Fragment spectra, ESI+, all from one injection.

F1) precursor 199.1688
69.0704:999[C5H9+] 74.0968:860 83.0857:57[C6H11+] 90.0250:63 100.0760:97 111.1170:510[C8H15+] 117.9594:82 121.1012:82[C9H13+] 148.8134:76 158.1540:95
Interpretation: Ion C12H23O2+, likely [M+H]+ of C12H22O2; structure open. Elutes at 664 s.

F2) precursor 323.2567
55.0549:47[C4H7+] 57.0705:61[C4H9+] 67.0548:233[C5H7+] 69.0705:177[C5H9+] 79.0546:56[C6H7+] 81.0703:374[C6H9+] 83.0860:158[C6H11+] 93.0703:161[C7H9+] 95.0856:340[C7H11+] 97.1014:55[C7H13+] 105.0701:68[C8H9+] 107.0857:170[C8H11+] 109.1012:333[C8H13+] 119.0858:219[C9H11+] 121.1015:74[C9H13+] 123.1169:82[C9H15+] 133.1015:220[C10H13+] 135.1173:65[C10H15+] 147.1166:215[C11H15+] 149.1321:144[C11H17+] 161.1325:214[C12H17+] 163.1481:63[C12H19+] 165.0896:50 175.1479:149[C13H19+] 179.1441:53 189.1647:166 245.2267:184[C18H29+] 249.2574:54[C18H33+] 259.2411:717[C19H31+] 260.2449:62 277.2511:999[C19H33O+] 278.2561:168 287.2364:69[C20H31O+] 288.6823:45 305.2479:233[C20H33O2+] 323.2577:156[C20H35O3+ precursor]
Interpretation: The ion is C20H35O3+. Elutes at 666 s.

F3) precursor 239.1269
55.0224:52 59.0497:607[C3H7O+] 81.0703:85[C6H9+] 89.0600:73[C4H9O2+] 95.0863:80[C7H11+] 103.0755:297[C5H11O2+] 105.0334:999[C7H5O+] 109.1013:102[C8H13+] 163.0750:742[C10H11O2+] 199.0609:70
Interpretation: Ion C13H19O4+, likely [M+H]+ of C13H18O4; structure open. Elutes at 669 s.
Possible structures for C13H18O4 [M+H]+ (probability): 2-[2-(2-methoxyethoxy)ethoxy]-1-phenylethanone, COCCOCCOCC(=O)c1ccccc1 (14%) | 1-(2-hydroxypropoxy)propan-2-yl benzoate, CC(O)COCC(C)OC(=O)c1ccccc1 (9%) | something else (77%)

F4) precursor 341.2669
57.0706:72[C4H9+] 67.0548:230[C5H7+] 69.0703:301[C5H9+] 81.0703:486[C6H9+] 83.0859:132[C6H11+] 93.0701:123[C7H9+] 95.0857:545[C7H11+] 97.1015:101[C7H13+] 105.0701:312[C8H9+] 107.0858:239[C8H11+] 109.1015:289[C8H13+] 119.0859:248[C9H11+] 121.1012:293[C9H13+] 123.1168:97[C9H15+] 133.1014:340[C10H13+] 135.1166:97[C10H15+] 147.1165:315[C11H15+] 149.1321:211[C11H17+] 151.0753:89[C9H11O2+] 161.1326:298[C12H17+] 165.0906:75[C10H13O2+] 175.1476:130[C13H19+] 177.1633:100[C13H21+] 179.1073:73[C11H15O2+] 189.1639:90 193.1226:121 217.1952:106 235.2412:109[C17H31+] 245.2265:279[C18H29+] 259.2416:968[C19H31+] 260.2432:90 277.2520:999[C19H33O+] 278.2551:124 287.2380:91[C20H31O+] 305.2470:460[C20H33O2+] 323.2569:217[C20H35O3+]
Interpretation: Ion C20H37O4+, likely [M+H]+ of C20H36O4; structure open. Elutes at 672 s.

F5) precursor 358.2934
57.0705:79[C4H9+] 67.0547:106[C5H7+] 69.0704:197[C5H9+] 81.0704:389[C6H9+] 83.0861:108[C6H11+] 93.0703:95[C7H9+] 95.0859:358[C7H11+] 97.1016:240[C7H13+] 105.0701:113[C8H9+] 107.0858:227[C8H11+] 109.1015:310[C8H13+] 119.0856:118[C9H11+] 121.1007:197[C9H13+] 123.1167:81[C9H15+] 133.1015:266[C10H13+] 135.1164:67[C10H15+] 137.1320:69[C10H17+] 147.1169:299[C11H15+] 149.1322:98[C11H17+] 151.1116:69[C10H15O+] 161.1323:269[C12H17+] 165.0913:209[C10H13O2+] 175.1483:67[C13H19+] 177.1626:66 179.1063:68[C11H15O2+] 189.1636:78[C14H21+] 193.1212:84[C12H17O2+] 203.1791:67 245.2253:437 249.2577:105[C18H33+] 259.2410:687[C19H31+] 277.2518:999[C19H33O+] 287.2370:84[C20H31O+] 305.2459:716[C20H33O2+] 306.2513:70 323.2572:245[C20H35O3+]
Interpretation: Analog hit: Nephrosteranic acid | CCCCCCCCCCCC1OC(=O)C(C)C1C(=O)O | [M+NH4]+ | delta +42.0470 | +C3H6. So [M+NH4]+ of C20H36O4. Treat the relationship as a lead only. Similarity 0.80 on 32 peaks. Elutes at 674 s.

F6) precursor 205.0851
57.0704:143[C4H9+] 59.9402:26 75.9484:28 87.0443:160[C4H7O2+] 149.0229:999[C8H5O3+] 150.0271:32 177.1295:32 189.0017:30 189.8344:31
Interpretation: The ion is C12H13O3+. Elutes at 683 s.

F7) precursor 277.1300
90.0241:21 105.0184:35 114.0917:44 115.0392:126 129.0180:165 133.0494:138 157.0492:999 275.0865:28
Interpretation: Not annotated. Elutes at 707 s.

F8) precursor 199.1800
69.0704:402[C5H9+] 72.0450:94[C3H6NO+] 74.0970:999[C4H12N+] 81.0697:65[C6H9+] 100.0760:161[C5H10NO+] 111.1168:149[C8H15+] 117.1143:62 148.8094:81 199.1797:541[C11H23N2O+ precursor]
Interpretation: Tentative composition C11H23N2O+. Elutes at 718 s.
Possible structures for C11H22N2O [M+H]+ (probability): N-(2,2,6,6-tetramethylpiperidin-4-yl)acetamide, CC(=O)NC1CC(C)(C)NC(C)(C)C1 (14%) | 3-cyclohexyl-1,1-diethylurea, CCN(CC)C(=O)NC1CCCCC1 (5%) | something else (81%)

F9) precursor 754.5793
69.0704:52[C5H9+] 70.0655:31 79.0547:43[C6H7+] 79.9224:25 81.0702:85[C6H9+] 83.0860:42[C6H11+] 93.0703:42[C7H9+] 94.0987:20 95.0858:93[C7H11+] 96.0814:25 97.1019:22 105.0703:37 108.0812:32 109.1011:41[C8H13+] 119.0854:52[C9H11+] 121.1012:41[C9H13+] 123.1165:27 133.1007:45[C10H13+] 147.1165:47[C11H15+] 173.8452:24 190.8898:25 259.2415:102[C19H31+] 263.2363:48[C18H31O+] 276.2676:999[C19H34N+] 277.2710:42 280.2622:464[C18H34NO+] 294.2795:104[C19H36NO+] 376.3202:106[C24H42NO2+] 381.6747:23 510.5020:87[C36H64N+] 526.4926:34 538.4927:44 631.0081:28 682.5110:27
Interpretation: Ion C43H80NO9+, likely [M+H]+ of C43H79NO9; structure open. Elutes at 722 s.

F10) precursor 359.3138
55.0549:124[C4H7+] 57.0341:31[C3H5O+] 57.0706:613[C4H9+] 67.0547:340[C5H7+] 69.0704:237[C5H9+] 71.0861:496[C5H11+] 79.0538:22 81.0703:622[C6H9+] 83.0858:225[C6H11+] 85.1014:278[C6H13+] 89.0604:30 90.0241:31 95.0857:999[C7H11+] 96.0888:27 97.1015:318[C7H13+] 109.1012:420[C8H13+] 111.1170:97[C8H15+] 123.1167:159[C9H15+] 137.1321:82[C10H17+] 148.8145:29 163.0755:29 165.1182:24 251.2029:23 285.2772:84 341.3029:439 342.3075:38
Interpretation: [M+H]+ of MG 18:0, C21H42O4; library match, given at the level the spectrum supports. Belongs to monoacylglycerol. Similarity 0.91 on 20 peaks. Elutes at 742 s.

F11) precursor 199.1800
69.0704:258[C5H9+] 74.0969:999[C4H12N+] 99.9798:49 100.0701:56 100.0761:366[C5H10NO+] 111.1168:230[C8H15+] 199.1803:574[C11H23N2O+ precursor]
Interpretation: Ion C11H23N2O+, likely [M+H]+ of C11H22N2O; structure open. Likely class: Organic carbonic acids and derivatives. Elutes at 750 s.
Possible structures for C11H22N2O [M+H]+ (probability): 3-cyclohexyl-1,1-diethylurea, CCN(CC)C(=O)NC1CCCCC1 (22%) | something else (78%)

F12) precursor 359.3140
55.0550:91[C4H7+] 57.0706:678[C4H9+] 60.8857:37 67.0548:262[C5H7+] 69.0704:211[C5H9+] 71.0861:440[C5H11+] 81.0702:603[C6H9+] 83.0860:227[C6H11+] 85.1014:405[C6H13+] 95.0857:999[C7H11+] 97.1014:348[C7H13+] 109.1011:490[C8H13+] 123.1169:308[C9H15+] 163.0748:82 251.8007:54 341.3042:403[C21H41O3+] 354.8283:64
Interpretation: [M+H]+ of MG 18:0, C21H42O4; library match, given at the level the spectrum supports. Belongs to monoacylglycerol. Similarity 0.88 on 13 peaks. Elutes at 752 s.

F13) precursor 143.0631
69.0452:511[C3H5N2+] 75.0264:131[C3H7S+] 81.0465:61 102.8832:49 143.0630:999[C6H11N2S+ precursor]
Interpretation: Ion C6H11N2S+, likely [M+H]+ of C6H10N2S; structure open. Elutes at 762 s.

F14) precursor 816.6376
57.0706:60[C4H9+] 85.1017:96[C6H13+] 89.0600:999[C4H9O2+] 133.0860:431[C6H13O3+] 274.1167:90 458.9157:87 463.4492:92 524.2446:92
Interpretation: Ion C42H90NO13+, likely [M+NH4]+ of C42H86O13; structure open. Likely class: Organooxygen compounds. Elutes at 768 s.
Possible structures for C42H86O13 [M+NH4]+ (probability): CCCCCCCCCCCCCCCCCCOCCOCCOCCOCCOCCOCCOCCOCCOCCOCCOCCOCCO (48%) | CCCCCCCCC(CCCCCCCC)COCCOCCOCCOCCOCCOCCOCCOCCOCCOCCOCCOCCO (3%) | something else (49%)

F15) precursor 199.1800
69.0704:122[C5H9+] 72.0448:101[C3H6NO+] 74.0968:999[C4H12N+] 88.0701:54 100.0760:145[C5H10NO+] 144.9370:64 148.8091:67 199.1803:529[C11H23N2O+ precursor]
Interpretation: Ion C11H23N2O+, likely [M+H]+ of C11H22N2O; structure open. Likely class: Organic carbonic acids and derivatives. Elutes at 793 s.
Possible structures for C11H22N2O [M+H]+ (probability): 3-cyclohexyl-1,1-diethylurea, CCN(CC)C(=O)NC1CCCCC1 (20%) | something else (80%)

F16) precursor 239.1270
59.0498:592[C3H7O+] 72.9188:73 79.1054:57 85.8642:60 89.0600:100[C4H9O2+] 90.0257:61 103.0756:325[C5H11O2+] 105.0335:999[C7H5O+] 163.0749:984[C10H11O2+] 179.1069:75[C11H15O2+]
Interpretation: Ion C13H19O4+, likely [M+H]+ of C13H18O4; structure open. Elutes at 831 s.
Possible structures for C13H18O4 [M+H]+ (probability): 2-[2-(2-methoxyethoxy)ethoxy]-1-phenylethanone, COCCOCCOCC(=O)c1ccccc1 (14%) | 1-(2-hydroxypropoxy)propan-2-yl benzoate, CC(O)COCC(C)OC(=O)c1ccccc1 (9%) | something else (77%)

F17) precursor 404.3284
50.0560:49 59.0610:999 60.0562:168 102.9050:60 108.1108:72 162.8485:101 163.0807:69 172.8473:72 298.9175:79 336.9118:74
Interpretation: No annotation. Elutes at 834 s.

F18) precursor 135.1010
73.0653:999[C4H9O+] 74.0687:21 89.0600:192[C4H9O2+]
Interpretation: The ion is C6H15O3+. Likely class: Organooxygen compounds. Elutes at 838 s.

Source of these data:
Listed for the study as a whole: Bacteria, Fungi
Instrument: Q Exactive Plus
Setting: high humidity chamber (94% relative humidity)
Material: building material coupon swab
Data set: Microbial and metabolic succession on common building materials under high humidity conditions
